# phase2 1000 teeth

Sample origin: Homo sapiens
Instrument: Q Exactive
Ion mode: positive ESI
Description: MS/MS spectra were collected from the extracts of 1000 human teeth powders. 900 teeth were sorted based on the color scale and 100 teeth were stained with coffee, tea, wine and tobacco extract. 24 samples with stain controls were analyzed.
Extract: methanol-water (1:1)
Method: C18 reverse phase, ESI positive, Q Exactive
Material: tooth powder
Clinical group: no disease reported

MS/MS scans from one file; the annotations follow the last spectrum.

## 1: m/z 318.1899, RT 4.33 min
# MAJOR [above 25% of base peak]
127.0750 [C7H11O2+]; 113.0594 [C6H9O2+]
# MINOR [below 25%]
269.1377 [C14H21O5+]; 241.1791; 241.1431 [C13H21O4+]; 209.1171 [C12H17O3+]; 195.1015; 181.1582 [C12H21O+]; 181.1220 [C11H17O2+]; 163.1478 [C12H19+]; 163.0750 [C10H11O2+]; 135.0801 [C9H11O+]; 107.0854 [C8H11+]; 81.0697
## 2: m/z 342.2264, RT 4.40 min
# MAJOR [above 25% of base peak]
307.1893 [C18H27O4+]; 289.1788 [C18H25O3+]; 257.1528 [C17H21O2+]; 229.1582 [C16H21O+]; 215.1426 [C15H19O+]
# MINOR [below 25%]
261.1841 [C17H25O2+]; 247.1685 [C16H23O2+]; 233.1166; 227.1276 [C12H19O4+]; 219.1015; 213.1115 [C11H17O4+]; 211.1474 [C16H19+]; 201.1632 [C15H21+]; 201.0905; 199.1321 [C11H19O3+]; 195.1012; 191.1061; 187.1476 [C14H19+]; 185.1321; 173.0957 [C12H13O+]; 167.1063 [C10H15O2+]; 165.0905; 163.1114 [C11H15O+]; 159.1164 [C12H15+]; 151.1113; 149.0957 [C10H13O+]; 145.1008 [C11H13+]; 123.0802; 107.0853 [C8H11+]; 99.0802 [C6H11O+]
## 3: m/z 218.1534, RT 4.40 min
# MAJOR [above 25% of base peak]
218.1535 [C14H20NO+ precursor]; 200.1428 [C14H18N+]; 120.0441 [C7H6NO+]
# MINOR [below 25%]
176.1065; 172.1116 [C12H14N+]; 171.1038 [C12H13N+•]; 164.1066; 158.0961 [C11H12N+]; 156.0803 [C11H10N+]; 148.1116 [C10H14N+]; 146.0961; 144.0805; 134.0596 [C8H8NO+]; 130.0648 [C9H8N+]; 120.0804 [C8H10N+]; 118.0648 [C8H8N+]; 106.0649 [C7H8N+]
## 4: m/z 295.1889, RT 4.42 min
# MAJOR [above 25% of base peak]
295.1891 [C17H27O4+ precursor]; 221.1167 [C13H17O3+]; 193.1217 [C12H17O2+]; 175.1112 [C12H15O+]; 101.0230 [C4H5O3+]; 85.0282 [C4H5O2+]
# MINOR [below 25%]
277.1789; 249.1841 [C16H25O2+]; 239.1270 [C13H19O4+]; 203.1059; 195.1737 [C13H23O+]; 179.1061 [C11H15O2+]; 165.0542 [C9H9O3+]; 161.0956 [C11H13O+]; 147.1163; 139.1113 [C9H15O+]; 137.0956 [C9H13O+]; 137.0593 [C8H9O2+]; 133.1007 [C10H13+]; 133.0645; 121.1007 [C9H13+]; 119.0851 [C9H11+]; 95.0852; 83.0854 [C6H11+]
## 5: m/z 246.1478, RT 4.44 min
# MAJOR [above 25% of base peak]
146.0597 [C9H8NO+]; 111.0438 [C6H7O2+]; 94.0649 [C6H8N+]
# MINOR [below 25%]
246.1481 [C15H20NO2+ precursor]; 204.1014 [C12H14NO2+]; 186.0908 [C12H12NO+]; 158.0961 [C11H12N+]
## 6: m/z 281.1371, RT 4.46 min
# MAJOR [above 25% of base peak]
135.0800 [C9H11O+]; 107.0852 [C8H11+]
# MINOR [below 25%]
147.0647 [C6H11O4+]; 129.0542 [C6H9O3+]; 119.0852 [C9H11+]; 111.0437 [C6H7O2+]; 99.0438; 91.0387 [C3H7O3+]; 85.0283 [C4H5O2+]; 83.0490 [C5H7O+]; 81.0334 [C5H5O+]
## 7: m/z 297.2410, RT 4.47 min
# MAJOR [above 25% of base peak]
279.2308 [C18H31O2+]; 261.2204 [C18H29O+]; 121.1009 [C9H13+]; 109.1009 [C8H13+]; 95.0853 [C7H11+]; 81.0698 [C6H9+]
# MINOR [below 25%]
297.2410 [C18H33O3+ precursor]; 243.2103 [C18H27+]; 233.2260 [C17H29+]; 221.1891 [C15H25O+]; 193.1580 [C13H21O+]; 175.1477; 173.1320; 163.1476 [C12H19+]; 161.1321 [C12H17+]; 149.1322 [C11H17+]; 147.1164 [C11H15+]; 137.1323 [C10H17+]; 135.1164 [C10H15+]; 133.1006 [C10H13+]; 133.0645 [C9H9O+]; 131.0853 [C10H11+]; 125.0957 [C8H13O+]; 123.1165 [C9H15+]; 119.0852 [C9H11+]; 111.0801 [C7H11O+]; 107.0853 [C8H11+]; 105.0696 [C8H9+]; 99.0801 [C6H11O+]; 97.1009 [C7H13+]; 97.0646 [C6H9O+]; 93.0697 [C7H9+]; 91.0539 [C7H7+]; 85.0647 [C5H9O+]; 83.0854 [C6H11+]; 79.0542 [C6H7+]
## 8: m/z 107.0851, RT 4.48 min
# MAJOR [above 25% of base peak]
107.0853 [C8H11+ precursor]; 105.0697; 91.0541 [C7H7+]
# MINOR [below 25%]
79.0542 [C6H7+]
## 9: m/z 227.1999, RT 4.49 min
# MAJOR [above 25% of base peak]
191.1788 [C14H23+]; 151.1477 [C11H19+]; 149.1321 [C11H17+]; 135.1163; 123.1164 [C9H15+]; 121.1008 [C9H13+]; 109.1009 [C8H13+]; 107.0852 [C8H11+]; 95.0853 [C7H11+]; 83.0854 [C6H11+]
# MINOR [below 25%]
227.1998 [C14H27O2+ precursor]; 209.1894 [C14H25O+]; 167.1427; 165.1632 [C12H21+]; 153.1270 [C10H17O+]; 139.1114 [C9H15O+]; 137.1319; 127.1114 [C8H15O+]; 125.0957 [C8H13O+]; 113.0958 [C7H13O+]; 111.1165 [C8H15+]; 111.0802; 99.0802 [C6H11O+]; 97.1009 [C7H13+]; 93.0697 [C7H9+]; 85.0646 [C5H9O+]; 81.0698 [C6H9+]; 79.0541
## 10: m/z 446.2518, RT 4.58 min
# MAJOR [above 25% of base peak]
135.0800 [C9H11O+]; 119.0852 [C9H11+]
# MINOR [below 25%]
415.2098; 281.1371 [C15H21O5+]; 133.0644 [C9H9O+]; 129.0540; 107.0853 [C8H11+]; 91.0540
## 11: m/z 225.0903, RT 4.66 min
# MAJOR [above 25% of base peak]
225.0901 [C15H13O2+ precursor]; 197.0955 [C14H13O+]; 165.0695 [C13H9+]; 105.0332 [C7H5O+]
# MINOR [below 25%]
149.1320; 109.1008; 95.0853; 81.0698
## 12: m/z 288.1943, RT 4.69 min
# MAJOR [above 25% of base peak]
242.1897 [C17H24N+]; 167.1426 [C11H19O+]
# MINOR [below 25%]
260.2000 [C17H26NO+]; 218.1535 [C14H20NO+]; 214.1585 [C15H20N+]; 200.1427 [C14H18N+]; 185.1531 [C11H21O2+]; 172.1117 [C12H14N+]; 149.1321 [C11H17+]; 125.0958 [C8H13O+]; 122.0597 [C7H8NO+]; 109.1009; 107.0852; 104.0492; 95.0852
## 13: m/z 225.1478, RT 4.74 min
# MAJOR [above 25% of base peak]
197.0955; 155.0698 [C8H11O3+]; 109.0645 [C7H9O+]
# MINOR [below 25%]
225.1494 [C13H21O3+ precursor]; 207.1370; 173.0804; 165.0694; 127.0750 [C7H11O2+]; 123.1165; 111.0801 [C7H11O+]; 109.1010 [C8H13+]; 105.0332 [C7H5O+]; 95.0853 [C7H11+]; 85.0646 [C5H9O+]; 83.0854 [C6H11+]; 81.0698 [C6H9+]; 79.0542 [C6H7+]
## 14: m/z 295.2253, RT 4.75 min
# MAJOR [above 25% of base peak]
295.2256 [C18H31O3+ precursor]; 277.2151 [C18H29O2+]
# MINOR [below 25%]
259.2050 [C18H27O+]; 249.2204 [C17H29O+]; 239.1271; 221.1168; 193.1215; 179.1425 [C12H19O+]; 165.0537; 161.1320; 149.1321; 147.1164 [C11H15+]; 141.0904 [C8H13O2+]; 139.1112 [C9H15O+]; 137.0956; 137.0592; 135.1163 [C10H15+]; 133.1007 [C10H13+]; 127.0750 [C7H11O2+]; 123.1164 [C9H15+]; 123.0800 [C8H11O+]; 121.1008 [C9H13+]; 119.0851 [C9H11+]; 113.0958 [C7H13O+]; 109.1009 [C8H13+]; 109.0645 [C7H9O+]; 107.0852 [C8H11+]; 105.0695; 99.0801; 97.0644; 95.0852 [C7H11+]; 93.0696 [C7H9+]; 83.0854 [C6H11+]; 83.0491 [C5H7O+]; 81.0698 [C6H9+]; 79.0542 [C6H7+]
## 15: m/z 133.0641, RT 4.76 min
# MAJOR [above 25% of base peak]
133.0644 [C9H9O+ precursor]; 105.0696 [C8H9+]
# MINOR [below 25%]
123.0800; 103.0539 [C8H7+]; 79.0542 [C6H7+]
## 16: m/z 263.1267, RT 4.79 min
# MAJOR [above 25% of base peak]
133.0644 [C9H9O+]
# MINOR [below 25%]
263.1254 [C15H19O4+ precursor]; 245.2256; 245.1884; 227.1798; 187.1476; 177.1269 [C12H17O+]; 151.0750 [C9H11O2+]; 149.1321; 147.1165; 123.1163 [C9H15+]; 123.0800; 121.1006 [C9H13+]; 113.0593 [C6H9O2+]; 109.1007 [C8H13+]; 107.0852 [C8H11+]; 105.0696; 95.0853 [C7H11+]; 95.0490 [C6H7O+]; 93.0698; 83.0491 [C5H7O+]; 81.0698 [C6H9+]
## 17: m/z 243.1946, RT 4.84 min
# MAJOR [above 25% of base peak]
97.1009 [C7H13+]; 87.0439 [C4H7O2+]; 83.0854 [C6H11+]
# MINOR [below 25%]
81.0698 [C6H9+]
## 18: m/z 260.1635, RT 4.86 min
# MAJOR [above 25% of base peak]
260.1637 [C16H22NO2+ precursor]; 111.0438 [C6H7O2+]; 94.0650 [C6H8N+]
# MINOR [below 25%]
204.1015 [C12H14NO2+]; 186.0910 [C12H12NO+]; 158.0963 [C11H12N+]; 146.0597 [C9H8NO+]

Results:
1 (318.1899): Likely formula C15H24O6 ([M+NH4]+, ion C15H28NO6+).
2 (342.2264): Likely formula C18H28O5 ([M+NH4]+, ion C18H32NO5+).
Chance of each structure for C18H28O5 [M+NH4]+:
- CC=C(C)C1CC=C(C)C(O)CC(=O)CC(OC)C(C)C(=O)O1, p=0.12
- something else, p=0.88
3 (218.1534): Likely formula C14H19NO ([M+H]+, ion C14H20NO+).
4 (295.1889): Likely formula C17H26O4 ([M+H]+, ion C17H27O4+).
5 (246.1478): Likely formula C15H19NO2 ([M+H]+, ion C15H20NO2+).
6 (281.1371): Composition C15H21O5+; not identified further.
Chance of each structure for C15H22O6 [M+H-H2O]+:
- Cc1ccc(C2OC(CO)C(O)C(C(O)CO)O2)cc1C, p=0.09
- Cc1ccc(C2OCC(O)C(C(O)C(O)CO)O2)c(C)c1, p=0.05
- something else, p=0.86
7 (297.2410): Composition C18H33O3+; not identified further.
8 (107.0851): Composition C8H11+; not identified further.
Chance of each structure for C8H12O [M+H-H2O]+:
- 2,5-dimethylcyclohexa-2,4-dien-1-ol, CC1=CC=C(C)C(O)C1, p=0.07
- 1,5-dimethylcyclohexa-2,4-dien-1-ol, CC1=CC=CC(C)(O)C1, p=0.06
- 1,4-dimethylcyclohexa-2,4-dien-1-ol, CC1=CCC(C)(O)C=C1, p=0.05
- something else, p=0.82
9 (227.1999): Composition C14H27O2+; not identified further.
10 (446.2518): Composition C25H36NO6+; not identified further.
11 (225.0903): Composition C15H13O2+; not identified further.
12 (288.1943): Composition C18H26NO2+; not identified further.
13 (225.1478): Composition C13H21O3+; not identified further.
14 (295.2253): Composition C18H31O3+; not identified further.
15 (133.0641): Composition C9H9O+; not identified further. Class: Benzene and substituted derivatives.
16 (263.1267): Composition C15H19O4+; not identified further. Class: Benzene and substituted derivatives.
17 (243.1946): Composition C14H27O3+; not identified further.
18 (260.1635): Composition C16H22NO2+; not identified further. Class: Benzene and substituted derivatives.
